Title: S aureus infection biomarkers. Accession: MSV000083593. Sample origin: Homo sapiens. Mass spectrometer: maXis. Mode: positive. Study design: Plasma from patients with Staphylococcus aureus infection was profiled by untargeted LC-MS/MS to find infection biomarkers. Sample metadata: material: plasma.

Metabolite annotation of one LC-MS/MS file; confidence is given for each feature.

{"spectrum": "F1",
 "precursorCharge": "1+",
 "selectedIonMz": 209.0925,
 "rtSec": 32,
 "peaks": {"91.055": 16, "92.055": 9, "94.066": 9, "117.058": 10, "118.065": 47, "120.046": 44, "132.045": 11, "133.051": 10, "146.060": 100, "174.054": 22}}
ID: C10H12N2O3, seen as [M+H]+; assigned to Kynurenine, Nc1ccccc1C(=O)CC(N)C(=O)O. Confidence 0.98.
Chance of each structure for C10H12N2O3 [M+H]+: Kynurenine, Nc1ccccc1C(=O)CC(N)C(=O)O, p=98%; other, p=2%
Peak formulas, by exact mass: 91.055 = C7H7+ loss of C3H6N2O3; 117.058 = C8H7N+•; 118.065 = C8H8N+ loss of C2H5NO3; 132.045 = C8H6NO+ loss of C2H7NO2; 146.060 = C9H8NO+ loss of CH5NO2; 174.054 = C10H8NO2+ loss of H2O + NH3

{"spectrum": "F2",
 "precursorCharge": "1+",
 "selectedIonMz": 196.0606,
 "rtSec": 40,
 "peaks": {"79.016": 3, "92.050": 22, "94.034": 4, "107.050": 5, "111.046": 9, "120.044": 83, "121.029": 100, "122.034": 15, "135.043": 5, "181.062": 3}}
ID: Ion C9H10NO4+, likely [M+H]+ of C9H9NO4; structure open. Confidence 0.99.
Chance of each structure for C9H9NO4 [M+H]+: Salicyluric acid, O=C(O)CNC(=O)c1ccccc1O, p=9%; 4-Hydroxyhippuric acid, O=C(O)CNC(=O)c1ccc(O)cc1, p=5%; m-Hydroxyhippuric acid, O=C(O)CNC(=O)c1cccc(O)c1, p=4%; other, p=82%
Peak formulas, by exact mass: 92.050 = C6H6N+ loss of C3H4O4; 107.050 = C7H7O+ loss of C2H3NO3; 120.044 = C7H6NO+ loss of C2H4O3; 121.029 = C7H5O2+ loss of C2H5NO2; 135.043 = C8H7O2+ loss of CH3NO2

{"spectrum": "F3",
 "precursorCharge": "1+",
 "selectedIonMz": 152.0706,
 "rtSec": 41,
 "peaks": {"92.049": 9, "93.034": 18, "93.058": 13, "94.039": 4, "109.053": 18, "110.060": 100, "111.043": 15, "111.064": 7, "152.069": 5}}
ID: Composition C8H10NO2+; not identified further. Confidence 1.00.
Peak formulas, by exact mass: 92.049 = C6H6N+ loss of C2H4O2; 93.034 = C6H5O+ loss of C2H5NO; 93.058 = C6H7N+•; 109.053 = C6H7NO+•; 110.060 = C6H8NO+ loss of C2H2O; 111.043 = C6H7O2+ loss of C2H3N; 152.069 = C8H10NO2+ precursor

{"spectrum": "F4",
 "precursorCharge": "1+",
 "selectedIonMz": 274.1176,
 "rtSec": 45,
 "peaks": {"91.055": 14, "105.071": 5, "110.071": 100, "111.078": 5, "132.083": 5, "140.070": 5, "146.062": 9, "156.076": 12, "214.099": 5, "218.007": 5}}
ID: Ion C14H16N3O3+, likely [M+H]+ of C14H15N3O3; structure open. Likely class: Carboxylic acids and derivatives. Confidence 0.95.
Chance of each structure for C14H15N3O3 [M+H]+: O=C(Cc1ccccc1)NC(Cc1cnc[nH]1)C(=O)O, p=48%; other, p=52%
Peak formulas, by exact mass: 91.055 = C7H7+ loss of C7H9N3O3; 105.071 = C8H9+ loss of C6H7N3O3; 110.071 = C5H8N3+ loss of C9H8O3; 140.070 = C7H10NO2+ loss of C7H6N2O; 156.076 = C6H10N3O2+ loss of C8H6O

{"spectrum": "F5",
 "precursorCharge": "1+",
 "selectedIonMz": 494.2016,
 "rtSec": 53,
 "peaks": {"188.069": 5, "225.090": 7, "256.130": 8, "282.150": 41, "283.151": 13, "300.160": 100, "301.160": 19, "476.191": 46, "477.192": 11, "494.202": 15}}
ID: Ion C24H32NO10+, likely [M+H]+ of C24H31NO10; structure open. Confidence 0.92.
Peak formulas, by exact mass: 225.090 = C15H13O2+; 282.150 = C18H20NO2+; 300.160 = C18H22NO3+ loss of C6H10O7; 476.191 = C24H30NO9+ loss of H2O; 494.202 = C24H32NO10+ precursor

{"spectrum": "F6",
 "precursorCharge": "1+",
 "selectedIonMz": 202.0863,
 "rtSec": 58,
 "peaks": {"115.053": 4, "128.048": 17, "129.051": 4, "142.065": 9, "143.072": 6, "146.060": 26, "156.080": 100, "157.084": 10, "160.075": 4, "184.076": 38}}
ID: Level 3: related to the [M+H]+ ion of 1-Methylindole-3-carboxylic acid, Cn1cc(C(=O)O)c2ccccc21, with +C2H2 (+26.0157 Da). So [M+H]+ of C12H11NO2. The formula is firmer than the structure.
Peak formulas, by exact mass: 142.065 = C10H8N+ loss of C2H4O2; 156.080 = C11H10N+ loss of CH2O2; 184.076 = C12H10NO+ loss of H2O

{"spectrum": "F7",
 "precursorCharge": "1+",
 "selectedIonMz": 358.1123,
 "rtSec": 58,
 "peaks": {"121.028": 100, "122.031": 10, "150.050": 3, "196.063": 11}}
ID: Composition C15H20NO9+; not identified further. Confidence 0.99.
Peak formulas, by exact mass: 121.028 = C7H5O2+

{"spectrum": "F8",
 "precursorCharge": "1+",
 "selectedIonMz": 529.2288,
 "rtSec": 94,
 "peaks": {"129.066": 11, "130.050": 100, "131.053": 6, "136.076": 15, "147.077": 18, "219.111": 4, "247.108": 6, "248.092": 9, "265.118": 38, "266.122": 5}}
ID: Composition C26H33N4O8+; not identified further. Confidence 1.00.
Chance of each structure for C13H16N2O4 [2M+H]+: Phenylacetylglutamine, NC(=O)CCC(NC(=O)Cc1ccccc1)C(=O)O, p=30%; other, p=70%
Peak formulas, by exact mass: 129.066 = C5H9N2O2+; 130.050 = C5H8NO3+; 136.076 = C8H10NO+; 147.077 = C5H11N2O3+; 247.108 = C13H15N2O3+; 248.092 = C13H14NO4+; 265.118 = C13H17N2O4+

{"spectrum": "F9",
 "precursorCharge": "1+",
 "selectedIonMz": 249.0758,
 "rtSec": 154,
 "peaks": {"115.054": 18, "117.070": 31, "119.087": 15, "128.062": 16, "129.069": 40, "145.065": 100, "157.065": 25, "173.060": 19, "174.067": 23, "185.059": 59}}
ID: Ion C13H13O5+, likely [M+H]+ of C13H12O5; structure open. Confidence 0.97.
Peak formulas, by exact mass: 115.054 = C9H7+ loss of C4H6O5; 117.070 = C9H9+ loss of C4H4O5; 128.062 = C10H8+•; 129.069 = C10H9+ loss of C3H4O5; 145.065 = C10H9O+ loss of C3H4O4; 157.065 = C11H9O+ loss of C2H4O4; 173.060 = C11H9O2+ loss of C2H4O3; 174.067 = C11H10O2+•; 185.059 = C12H9O2+ loss of CH2O2 + H2O

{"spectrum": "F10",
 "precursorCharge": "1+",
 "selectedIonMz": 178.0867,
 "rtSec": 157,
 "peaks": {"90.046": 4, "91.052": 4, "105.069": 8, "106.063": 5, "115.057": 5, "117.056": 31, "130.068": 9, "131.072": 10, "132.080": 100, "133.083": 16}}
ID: Ion C10H12NO2+, likely [M+H]+ of C10H11NO2; structure open. Confidence 0.99.
Chance of each structure for C10H11NO2 [M+H]+: 1,2,3,4-tetrahydroquinoline-2-carboxylic acid, O=C(O)C1CCc2ccccc2N1, p=44%; 1,2,3,4-tetrahydroquinolin-2-yl formate, O=COC1CCc2ccccc2N1, p=4%; other, p=52%
Peak formulas, by exact mass: 105.069 = C8H9+ loss of C2H3NO2; 117.056 = C8H7N+•; 132.080 = C9H10N+ loss of CH2O2

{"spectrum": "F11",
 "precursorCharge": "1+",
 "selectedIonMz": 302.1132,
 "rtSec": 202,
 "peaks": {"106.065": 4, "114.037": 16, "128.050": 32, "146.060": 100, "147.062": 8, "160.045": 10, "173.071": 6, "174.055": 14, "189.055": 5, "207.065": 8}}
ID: Ion C15H16N3O4+, likely [M+H]+ of C15H15N3O4; structure open. Confidence 0.92.
Chance of each structure for C15H15N3O4 [M+H]+: 5-amino-5-oxo-2-(quinoline-2-carbonylamino)pentanoic acid, NC(=O)CCC(NC(=O)c1ccc2ccccc2n1)C(=O)O (in silico), p=19%; other, p=81%
Peak formulas, by exact mass: 106.065 = C7H8N+ loss of C8H8N2O4; 128.050 = C9H6N+ loss of C6H10N2O4; 146.060 = C9H8NO+ loss of C6H8N2O3; 173.071 = C10H9N2O+ loss of C5H7NO3; 174.055 = C10H8NO2+ loss of C5H8N2O2; 189.055 = C11H9O3+ loss of C4H7N3O; 207.065 = C11H11O4+ loss of C4H5N3

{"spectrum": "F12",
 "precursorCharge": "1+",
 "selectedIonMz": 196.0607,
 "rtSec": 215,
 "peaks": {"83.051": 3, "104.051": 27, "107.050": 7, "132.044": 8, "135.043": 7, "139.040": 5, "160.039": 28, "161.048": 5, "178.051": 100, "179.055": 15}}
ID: Ion C9H10NO4+, likely [M+H]+ of C9H9NO4; structure open. Confidence 0.88.
Chance of each structure for C9H9NO4 [M+H]+: 2-hydroxy-3H-isoquinoline-1,3,4-triol, OC1=c2ccccc2=C(O)N(O)C1O, p=6%; 4,7,8-trihydroxy-3,4-dihydro-2H-isoquinolin-1-one, O=C1NCC(O)c2ccc(O)c(O)c21, p=4%; other, p=90%
Peak formulas, by exact mass: 107.050 = C7H7O+ loss of C2H3NO3; 132.044 = C8H6NO+ loss of CH2O2 + H2O; 135.043 = C8H7O2+ loss of CH3NO2; 139.040 = C7H7O3+ loss of C2H3NO; 160.039 = C9H6NO2+ loss of 2 H2O; 178.051 = C9H8NO3+ loss of H2O

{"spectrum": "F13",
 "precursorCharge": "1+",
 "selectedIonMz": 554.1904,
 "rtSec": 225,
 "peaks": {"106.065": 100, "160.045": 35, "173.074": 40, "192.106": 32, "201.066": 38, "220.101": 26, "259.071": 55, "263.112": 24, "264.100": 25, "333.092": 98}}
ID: Composition C23H32N5O9S+; not identified further. This ion alone may not settle the call. Confidence 0.93.
Peak formulas, by exact mass: 106.065 = C7H8N+; 173.074 = C7H13N2OS+; 192.106 = C8H18NO2S+; 220.101 = C9H18NO3S+

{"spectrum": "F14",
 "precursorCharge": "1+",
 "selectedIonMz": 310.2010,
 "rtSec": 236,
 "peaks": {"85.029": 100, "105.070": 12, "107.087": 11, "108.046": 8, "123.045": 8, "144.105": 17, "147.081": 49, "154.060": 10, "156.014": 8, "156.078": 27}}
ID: Composition C17H28NO4+; not identified further. Likely class: Fatty Acyls. Confidence 1.00.
Peak formulas, by exact mass: 85.029 = C4H5O2+; 105.070 = C8H9+; 123.045 = C7H7O2+ loss of C10H21NO2; 147.081 = C10H11O+ loss of C7H17NO3

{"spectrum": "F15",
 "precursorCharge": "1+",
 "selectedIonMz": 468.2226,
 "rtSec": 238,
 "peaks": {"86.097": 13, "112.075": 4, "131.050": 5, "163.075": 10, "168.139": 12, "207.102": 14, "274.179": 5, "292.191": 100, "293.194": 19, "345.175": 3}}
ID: Ion C23H34NO9+, likely [M+H]+ of C23H33NO9; structure open. Confidence 0.91.
Chance of each structure for C23H33NO9 [M+H]+: COc1cc(CCCCC(=O)N2CCCCC2)ccc1OC1OC(C(=O)O)C(O)C(O)C1O (in silico), p=20%; other, p=80%
Peak formulas, by exact mass: 86.097 = C5H12N+; 131.050 = C9H7O+; 163.075 = C10H11O2+; 168.139 = C10H18NO+; 207.102 = C12H15O3+; 274.179 = C17H24NO2+ loss of C6H10O7; 292.191 = C17H26NO3+ loss of C6H8O6

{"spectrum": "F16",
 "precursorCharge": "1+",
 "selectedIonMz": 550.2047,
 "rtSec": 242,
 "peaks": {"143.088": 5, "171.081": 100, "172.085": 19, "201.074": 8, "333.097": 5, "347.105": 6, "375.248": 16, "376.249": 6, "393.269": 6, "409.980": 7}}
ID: Composition C28H31F3NO7+; not identified further. This ion alone may not settle the call. Confidence 0.96.
Peak formulas, by exact mass: 201.074 = C7H12F3O3+; 333.097 = C17H17O7+

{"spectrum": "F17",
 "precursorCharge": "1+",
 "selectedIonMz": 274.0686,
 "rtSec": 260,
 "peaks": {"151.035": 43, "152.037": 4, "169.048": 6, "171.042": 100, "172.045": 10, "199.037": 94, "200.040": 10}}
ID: Composition C12H11F3NO3+; not identified further. Confidence 0.95.
Peak formulas, by exact mass: 151.035 = C9H5F2+ loss of C3H6FNO3; 171.042 = C9H6F3+ loss of C3H5NO3; 199.037 = C10H6F3O+ loss of C2H5NO2

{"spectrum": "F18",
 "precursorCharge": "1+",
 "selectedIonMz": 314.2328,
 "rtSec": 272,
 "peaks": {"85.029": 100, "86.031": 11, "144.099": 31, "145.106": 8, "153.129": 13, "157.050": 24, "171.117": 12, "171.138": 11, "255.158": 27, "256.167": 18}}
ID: Composition C17H32NO4+; not identified further. Confidence 1.00.
Peak formulas, by exact mass: 85.029 = C4H5O2+; 157.050 = C7H9O4+ loss of C10H23N; 171.117 = C13H15+ loss of C4H17NO4; 171.138 = C10H19O2+ loss of C7H13NO2; 255.158 = C14H23O4+ loss of C3H9N

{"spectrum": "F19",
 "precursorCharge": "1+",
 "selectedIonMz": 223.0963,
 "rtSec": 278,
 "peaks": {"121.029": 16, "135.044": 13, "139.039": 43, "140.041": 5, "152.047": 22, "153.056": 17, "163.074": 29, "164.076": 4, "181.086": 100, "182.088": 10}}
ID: Composition C12H15O4+; not identified further. Likely class: Fatty Acyls. Confidence 1.00.
Chance of each structure for C12H16O5 [M+H-H2O]+: CMPF, CCCc1oc(CCC(=O)O)c(C(=O)O)c1C, p=30%; other, p=70%
Peak formulas, by exact mass: 121.029 = C7H5O2+ loss of C5H10O2; 135.044 = C8H7O2+ loss of C4H8O2; 139.039 = C7H7O3+ loss of C5H8O; 152.047 = C8H8O3+•; 163.074 = C10H11O2+ loss of C2H4O2; 181.086 = C10H13O3+ loss of C2H2O

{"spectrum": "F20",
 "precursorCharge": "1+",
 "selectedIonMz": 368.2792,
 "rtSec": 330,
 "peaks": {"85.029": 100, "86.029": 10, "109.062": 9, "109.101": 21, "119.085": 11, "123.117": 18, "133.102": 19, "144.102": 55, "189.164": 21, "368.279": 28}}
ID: Composition C21H38NO4+; not identified further. Confidence 1.00.
Peak formulas, by exact mass: 85.029 = C4H5O2+; 109.101 = C8H13+; 119.085 = C9H11+; 123.117 = C9H15+; 144.102 = C7H14NO2+; 189.164 = C14H21+ loss of C7H17NO4; 368.279 = C21H38NO4+ precursor

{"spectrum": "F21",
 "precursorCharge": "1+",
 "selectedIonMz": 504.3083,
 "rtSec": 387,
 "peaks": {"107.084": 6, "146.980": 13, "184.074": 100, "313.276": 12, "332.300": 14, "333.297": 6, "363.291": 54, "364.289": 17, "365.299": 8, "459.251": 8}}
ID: Composition C25H47NO7P+; not identified further. Confidence 0.92.
Peak formulas, by exact mass: 184.074 = C5H15NO4P+; 313.276 = C19H37O3+ loss of C6H10NO4P; 363.291 = C23H39O3+ loss of C2H8NO4P; 459.251 = C23H40O7P+ loss of C2H7N

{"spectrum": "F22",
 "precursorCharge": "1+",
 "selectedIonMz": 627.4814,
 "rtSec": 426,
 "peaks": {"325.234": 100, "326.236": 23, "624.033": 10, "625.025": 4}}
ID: Composition C34H68NaO8+; not identified further. Confidence 0.93.
Peak formulas, by exact mass: 325.234 = C17H34NaO4+
